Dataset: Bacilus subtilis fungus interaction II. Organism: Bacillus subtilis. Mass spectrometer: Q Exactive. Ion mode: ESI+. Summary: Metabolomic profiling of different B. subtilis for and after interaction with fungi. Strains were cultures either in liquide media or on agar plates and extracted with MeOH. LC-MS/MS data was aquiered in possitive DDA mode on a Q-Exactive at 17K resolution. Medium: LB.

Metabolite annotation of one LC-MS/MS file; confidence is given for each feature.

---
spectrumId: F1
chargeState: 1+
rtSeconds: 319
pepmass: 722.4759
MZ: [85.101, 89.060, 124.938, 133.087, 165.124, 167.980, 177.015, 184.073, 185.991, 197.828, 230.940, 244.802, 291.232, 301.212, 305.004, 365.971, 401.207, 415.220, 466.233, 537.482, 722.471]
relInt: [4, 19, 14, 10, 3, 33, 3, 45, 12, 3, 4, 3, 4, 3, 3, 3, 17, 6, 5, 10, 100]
ion: ["C6H13+", null, null, null, null, null, "C2H10O7P+", "C5H15NO4P+", null, null, null, null, "C19H31O2+", null, null, null, null, null, null, null, "C40H69NO8P+ (precursor)"]
Result: Fragments are those of a phosphatidylcholine. Mass fits PC 32:6, C40H68NO8P, as [M+H]+.

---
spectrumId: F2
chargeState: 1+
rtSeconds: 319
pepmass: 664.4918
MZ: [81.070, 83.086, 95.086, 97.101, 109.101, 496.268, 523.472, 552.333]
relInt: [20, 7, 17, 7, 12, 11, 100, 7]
ion: ["C6H9+", "C6H11+", "C7H11+", "C7H13+", "C8H13+", null, "C33H63O4+", null]
Result: [M+H]+ of PE 30:0, C35H70NO8P (rule-based lipid annotation).

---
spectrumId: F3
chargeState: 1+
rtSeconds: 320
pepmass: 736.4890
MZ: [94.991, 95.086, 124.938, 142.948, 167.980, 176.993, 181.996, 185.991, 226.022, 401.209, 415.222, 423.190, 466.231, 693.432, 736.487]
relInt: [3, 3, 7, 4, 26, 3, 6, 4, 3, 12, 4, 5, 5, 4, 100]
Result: No annotation.

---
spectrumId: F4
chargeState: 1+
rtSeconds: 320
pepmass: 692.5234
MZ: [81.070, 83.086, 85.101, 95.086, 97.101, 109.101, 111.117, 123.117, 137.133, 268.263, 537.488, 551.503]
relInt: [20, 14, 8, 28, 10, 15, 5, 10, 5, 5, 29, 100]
ion: ["C6H9+", "C6H11+", "C6H13+", "C7H11+", "C7H13+", "C8H13+", "C8H15+", "C9H15+", "C10H17+", "C17H34NO+", "C34H65O4+", "C35H67O4+"]
Result: phosphatidylethanolamine; PE 32:0; C37H74NO8P; [M+H]+.

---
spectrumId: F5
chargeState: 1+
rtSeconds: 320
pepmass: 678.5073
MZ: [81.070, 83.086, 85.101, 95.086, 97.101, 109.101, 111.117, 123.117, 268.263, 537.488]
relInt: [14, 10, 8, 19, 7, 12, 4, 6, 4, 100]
ion: ["C6H9+", "C6H11+", "C6H13+", "C7H11+", "C7H13+", "C8H13+", "C8H15+", "C9H15+", "C17H34NO+", "C34H65O4+"]
Result: [M+H]+ of PE 31:0, C36H72NO8P (rule-based lipid annotation). Sum composition; the individual chains are not resolved.

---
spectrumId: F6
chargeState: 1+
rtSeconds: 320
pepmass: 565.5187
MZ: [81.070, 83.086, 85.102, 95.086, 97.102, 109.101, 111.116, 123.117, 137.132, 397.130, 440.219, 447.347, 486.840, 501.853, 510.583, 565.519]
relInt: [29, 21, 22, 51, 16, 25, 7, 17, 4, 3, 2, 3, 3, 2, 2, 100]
ion: ["C6H9+", "C6H11+", "C6H13+", "C7H11+", "C7H13+", "C8H13+", "C8H15+", "C9H15+", "C10H17+", null, null, null, null, null, null, "C36H69O4+ (precursor)"]
Result: Tentative composition C36H69O4+.

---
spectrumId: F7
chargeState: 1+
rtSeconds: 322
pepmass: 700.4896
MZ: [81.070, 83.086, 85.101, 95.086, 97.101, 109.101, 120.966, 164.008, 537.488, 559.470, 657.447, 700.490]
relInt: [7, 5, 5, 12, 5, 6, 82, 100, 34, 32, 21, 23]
ion: ["C6H9+", "C6H11+", "C6H13+", "C7H11+", "C7H13+", "C8H13+", null, "C2H8NNaO4P+", null, "C34H64NaO4+", "C34H67NaO8P+", "C36H72NNaO8P+ (precursor)"]
Result: Likely formula C36H72NO8P ([M+Na]+, ion C36H72NNaO8P+). Likely class: Glycerophospholipids. Confidence 0.99.

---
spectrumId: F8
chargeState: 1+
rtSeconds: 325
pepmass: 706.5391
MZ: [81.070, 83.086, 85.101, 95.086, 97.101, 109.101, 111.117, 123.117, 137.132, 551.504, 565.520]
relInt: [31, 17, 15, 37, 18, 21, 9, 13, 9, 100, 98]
ion: ["C6H9+", "C6H11+", "C6H13+", "C7H11+", "C7H13+", "C8H13+", "C8H15+", "C9H15+", "C10H17+", "C35H67O4+", "C36H69O4+"]
Result: [M+H]+ of PE 33:0, C38H76NO8P (rule-based lipid annotation).

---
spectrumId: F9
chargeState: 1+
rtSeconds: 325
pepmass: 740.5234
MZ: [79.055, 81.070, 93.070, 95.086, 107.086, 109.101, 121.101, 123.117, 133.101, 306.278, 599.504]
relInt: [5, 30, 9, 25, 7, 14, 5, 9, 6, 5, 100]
ion: ["C6H7+", "C6H9+", "C7H9+", "C7H11+", "C8H11+", "C8H13+", "C9H13+", "C9H15+", "C10H13+", "C20H36NO+", "C39H67O4+"]
Result: Fragments are those of a phosphatidylethanolamine. Mass fits PE 36:4, C41H74NO8P, as [M+H]+.

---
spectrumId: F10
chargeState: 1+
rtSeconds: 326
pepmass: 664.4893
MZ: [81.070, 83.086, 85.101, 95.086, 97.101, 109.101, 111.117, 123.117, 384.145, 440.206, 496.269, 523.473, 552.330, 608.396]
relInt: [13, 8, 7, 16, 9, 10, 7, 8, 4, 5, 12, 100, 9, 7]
ion: ["C6H9+", "C6H11+", "C6H13+", "C7H11+", "C7H13+", "C8H13+", "C8H15+", "C9H15+", null, null, null, "C33H63O4+", null, null]
Result: [M+H]+ of PE 30:0, C35H70NO8P (rule-based lipid annotation).

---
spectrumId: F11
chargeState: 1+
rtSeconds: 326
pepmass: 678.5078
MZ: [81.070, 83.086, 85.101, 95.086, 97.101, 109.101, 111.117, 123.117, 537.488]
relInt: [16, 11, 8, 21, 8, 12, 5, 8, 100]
ion: ["C6H9+", "C6H11+", "C6H13+", "C7H11+", "C7H13+", "C8H13+", "C8H15+", "C9H15+", "C34H65O4+"]
Result: Level 3: PE 31:0 | C36H72NO8P | [M+H]+.

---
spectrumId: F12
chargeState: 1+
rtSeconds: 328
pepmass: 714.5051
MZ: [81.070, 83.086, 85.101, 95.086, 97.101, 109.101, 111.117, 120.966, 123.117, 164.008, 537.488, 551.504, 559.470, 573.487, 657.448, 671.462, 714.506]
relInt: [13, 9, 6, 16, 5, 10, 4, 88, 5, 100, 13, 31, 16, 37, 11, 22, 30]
ion: ["C6H9+", "C6H11+", "C6H13+", "C7H11+", "C7H13+", "C8H13+", "C8H15+", null, "C9H15+", "C2H8NNaO4P+", null, null, null, "C35H66NaO4+", "C34H67NaO8P+", "C35H69NaO8P+", "C37H74NNaO8P+ (precursor)"]
Result: Likely formula C37H74NO8P ([M+Na]+, ion C37H74NNaO8P+). Likely class: Glycerophospholipids. Confidence 0.97.
